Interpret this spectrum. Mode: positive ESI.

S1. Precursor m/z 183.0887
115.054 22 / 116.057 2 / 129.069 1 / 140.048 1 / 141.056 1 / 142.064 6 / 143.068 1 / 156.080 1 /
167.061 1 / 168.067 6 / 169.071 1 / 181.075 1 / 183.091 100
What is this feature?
Likely formula C12H10N2 ([M+H]+, ion C12H11N2+). Retention time: 254 s.
Peak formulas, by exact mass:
- 115.054 C9H7+
- 142.064 C10H8N+
- 156.080 C11H10N+
- 167.061 C11H7N2+
- 183.091 C12H11N2+ (precursor)
Candidates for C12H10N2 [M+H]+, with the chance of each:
- Harman, Cc1nccc2c1[nH]c1ccccc12, p=12%
- other, p=88%

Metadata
Sample origin: Burkholderia
Acquired on: impact
Time: 48 h
Medium: LB
Extract: ethyl acetate
Strain: Burkholderia cenocepacia K56-2
Title: Burkholderia trimethoprim LB
